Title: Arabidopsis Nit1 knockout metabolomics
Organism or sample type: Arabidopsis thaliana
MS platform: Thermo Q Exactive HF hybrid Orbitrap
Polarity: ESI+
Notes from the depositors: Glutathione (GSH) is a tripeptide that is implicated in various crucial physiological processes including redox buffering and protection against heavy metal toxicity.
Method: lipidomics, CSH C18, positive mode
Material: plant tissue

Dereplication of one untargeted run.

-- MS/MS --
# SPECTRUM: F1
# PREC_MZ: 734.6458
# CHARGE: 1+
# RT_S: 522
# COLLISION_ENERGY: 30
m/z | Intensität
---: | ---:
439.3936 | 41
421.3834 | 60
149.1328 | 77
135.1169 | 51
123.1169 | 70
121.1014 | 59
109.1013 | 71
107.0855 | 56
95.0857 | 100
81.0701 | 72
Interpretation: Ion C49H84NO3+, likely [M+NH4]+ of C49H80O3; structure open.
Chance of each structure for C49H80O3 [M+NH4]+: C=C(CCC(C)C1CCC2(C)C3CCC4C(C)(C)C(OC(=O)CCCCCCCC=CC=CC(O)CC=CCC)CCC45CC35CCC12C)C(C)C 0.21; other 0.79
Peaks: 81.0701 = C6H9+; 95.0857 = C7H11+; 107.0855 = C8H11+; 109.1013 = C8H13+; 123.1169 = C9H15+; 135.1169 = C10H15+; 149.1328 = C11H17+; 421.3834 = C31H49+; 439.3936 = C31H51O+

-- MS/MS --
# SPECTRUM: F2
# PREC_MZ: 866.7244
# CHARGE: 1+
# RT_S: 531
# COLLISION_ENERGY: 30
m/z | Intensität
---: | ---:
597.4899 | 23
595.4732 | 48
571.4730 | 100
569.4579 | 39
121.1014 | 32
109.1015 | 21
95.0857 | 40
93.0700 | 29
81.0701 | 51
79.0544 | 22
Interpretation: triacylglycerol; TG 52:7; C55H92O6; [M+NH4]+. Sum composition; the individual chains are not resolved.
Peaks: 79.0544 = C6H7+; 81.0701 = C6H9+; 93.0700 = C7H9+; 95.0857 = C7H11+; 109.1015 = C8H13+; 569.4579 = C37H61O4+; 571.4730 = C37H63O4+; 595.4732 = C39H63O4+; 597.4899 = C39H65O4+

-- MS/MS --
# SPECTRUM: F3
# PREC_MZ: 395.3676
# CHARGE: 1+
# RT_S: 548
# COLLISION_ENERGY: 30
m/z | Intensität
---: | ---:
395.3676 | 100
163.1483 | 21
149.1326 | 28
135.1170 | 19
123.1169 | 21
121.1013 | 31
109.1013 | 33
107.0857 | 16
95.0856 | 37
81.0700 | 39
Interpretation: The ion is C29H47+.
Peaks: 81.0700 = C6H9+; 95.0856 = C7H11+; 107.0857 = C8H11+; 109.1013 = C8H13+; 123.1169 = C9H15+; 135.1170 = C10H15+; 149.1326 = C11H17+; 163.1483 = C12H19+; 395.3676 = C29H47+ (precursor)

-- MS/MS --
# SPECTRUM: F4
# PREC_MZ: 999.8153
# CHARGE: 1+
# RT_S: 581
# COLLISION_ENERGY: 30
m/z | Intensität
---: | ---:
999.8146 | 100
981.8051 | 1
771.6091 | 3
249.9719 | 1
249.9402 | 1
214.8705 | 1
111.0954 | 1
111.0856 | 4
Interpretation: Not annotated.

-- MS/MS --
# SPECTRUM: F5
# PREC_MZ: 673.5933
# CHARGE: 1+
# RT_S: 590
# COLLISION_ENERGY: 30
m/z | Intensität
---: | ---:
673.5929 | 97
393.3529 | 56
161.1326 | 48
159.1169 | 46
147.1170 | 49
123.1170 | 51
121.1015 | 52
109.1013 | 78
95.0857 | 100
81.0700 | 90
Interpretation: Tentative composition C47H77O2+. This ion alone may not settle the call.
Peaks: 81.0700 = C6H9+; 95.0857 = C7H11+; 109.1013 = C8H13+; 123.1170 = C9H15+; 147.1170 = C11H15+; 159.1169 = C12H15+; 161.1326 = C12H17+; 393.3529 = C29H45+; 673.5929 = C47H77O2+ (precursor)

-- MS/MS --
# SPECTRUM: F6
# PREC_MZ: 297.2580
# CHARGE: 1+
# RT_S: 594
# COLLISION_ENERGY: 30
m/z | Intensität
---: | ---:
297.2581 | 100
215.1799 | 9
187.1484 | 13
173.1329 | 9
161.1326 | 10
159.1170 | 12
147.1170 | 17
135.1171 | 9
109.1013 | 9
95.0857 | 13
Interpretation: The ion is C22H33+.
Peaks: 95.0857 = C7H11+; 109.1013 = C8H13+; 135.1171 = C10H15+; 147.1170 = C11H15+; 159.1170 = C12H15+; 161.1326 = C12H17+; 173.1329 = C13H17+; 187.1484 = C14H19+; 215.1799 = C16H23+; 297.2581 = C22H33+ (precursor)

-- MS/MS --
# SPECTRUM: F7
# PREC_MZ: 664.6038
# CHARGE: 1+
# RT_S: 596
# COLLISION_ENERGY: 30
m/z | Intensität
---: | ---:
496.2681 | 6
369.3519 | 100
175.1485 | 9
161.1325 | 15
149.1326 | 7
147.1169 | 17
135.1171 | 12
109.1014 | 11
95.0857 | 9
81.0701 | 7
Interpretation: cholesteryl ester; CE 18:3; C45H74O2; [M+NH4]+. The chain is known only by its carbons and double bonds.
Peaks: 81.0701 = C6H9+; 95.0857 = C7H11+; 109.1014 = C8H13+; 135.1171 = C10H15+; 147.1169 = C11H15+; 149.1326 = C11H17+; 161.1325 = C12H17+; 175.1485 = C13H19+; 369.3519 = C27H45+

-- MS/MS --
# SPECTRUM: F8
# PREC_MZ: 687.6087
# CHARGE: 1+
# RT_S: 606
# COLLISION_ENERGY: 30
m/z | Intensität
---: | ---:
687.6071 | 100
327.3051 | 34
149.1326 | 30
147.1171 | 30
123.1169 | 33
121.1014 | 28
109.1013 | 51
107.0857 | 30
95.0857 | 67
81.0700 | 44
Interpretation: Tentative composition C48H79O2+. This ion alone may not settle the call.
Peaks: 81.0700 = C6H9+; 95.0857 = C7H11+; 107.0857 = C8H11+; 109.1013 = C8H13+; 123.1169 = C9H15+; 147.1171 = C11H15+; 149.1326 = C11H17+; 327.3051 = C24H39+; 687.6071 = C48H79O2+ (precursor)

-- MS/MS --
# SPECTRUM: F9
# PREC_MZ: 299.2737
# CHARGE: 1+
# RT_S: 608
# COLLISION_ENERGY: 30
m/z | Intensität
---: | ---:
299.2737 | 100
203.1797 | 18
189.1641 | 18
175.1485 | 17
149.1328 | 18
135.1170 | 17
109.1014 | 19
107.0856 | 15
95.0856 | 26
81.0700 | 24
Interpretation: The ion is C22H35+.
Peaks: 81.0700 = C6H9+; 95.0856 = C7H11+; 107.0856 = C8H11+; 109.1014 = C8H13+; 135.1170 = C10H15+; 149.1328 = C11H17+; 175.1485 = C13H19+; 189.1641 = C14H21+; 203.1797 = C15H23+; 299.2737 = C22H35+ (precursor)

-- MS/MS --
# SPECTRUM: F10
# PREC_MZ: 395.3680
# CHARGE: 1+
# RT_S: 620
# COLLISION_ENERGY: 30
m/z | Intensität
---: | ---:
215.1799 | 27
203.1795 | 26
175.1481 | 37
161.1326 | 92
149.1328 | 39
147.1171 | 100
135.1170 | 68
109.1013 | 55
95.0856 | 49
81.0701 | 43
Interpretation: The ion is C29H47+.
Peaks: 81.0701 = C6H9+; 95.0856 = C7H11+; 109.1013 = C8H13+; 135.1170 = C10H15+; 147.1171 = C11H15+; 149.1328 = C11H17+; 161.1326 = C12H17+; 175.1481 = C13H19+; 203.1795 = C15H23+; 215.1799 = C16H23+

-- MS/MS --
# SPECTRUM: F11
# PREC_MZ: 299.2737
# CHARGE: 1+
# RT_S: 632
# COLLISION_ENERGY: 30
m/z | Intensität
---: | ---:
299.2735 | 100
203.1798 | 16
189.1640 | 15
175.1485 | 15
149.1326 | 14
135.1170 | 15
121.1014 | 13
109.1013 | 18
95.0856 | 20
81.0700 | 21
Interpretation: The ion is C22H35+.
Peaks: 81.0700 = C6H9+; 95.0856 = C7H11+; 109.1013 = C8H13+; 135.1170 = C10H15+; 149.1326 = C11H17+; 175.1485 = C13H19+; 189.1640 = C14H21+; 203.1798 = C15H23+; 299.2735 = C22H35+ (precursor)

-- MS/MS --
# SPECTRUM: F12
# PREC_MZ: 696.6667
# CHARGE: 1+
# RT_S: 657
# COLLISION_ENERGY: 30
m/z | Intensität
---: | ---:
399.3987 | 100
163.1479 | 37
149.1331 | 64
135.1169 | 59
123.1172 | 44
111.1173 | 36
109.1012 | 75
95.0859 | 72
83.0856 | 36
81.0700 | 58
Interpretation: Ion C47H86NO2+, likely [M+NH4]+ of C47H82O2; structure open.
Chance of each structure for C47H82O2 [M+NH4]+: CCCCCC=CCC=CCCCCCCCC(=O)OCCC(CCC(C)C1CCC2C3CCC4CCCCC4(C)C3CCC12C)C(C)C 0.10; CCCCCCCCCCCCCC=CC=CC(=O)OC1CCC2(C)C(CCC3C2CCC2(C)C(C(C)CCC(CC)C(C)C)CCC32)C1 0.09; other 0.81
Peaks: 81.0700 = C6H9+; 83.0856 = C6H11+; 95.0859 = C7H11+; 109.1012 = C8H13+; 111.1173 = C8H15+; 123.1172 = C9H15+; 135.1169 = C10H15+; 149.1331 = C11H17+; 163.1479 = C12H19+; 399.3987 = C29H51+
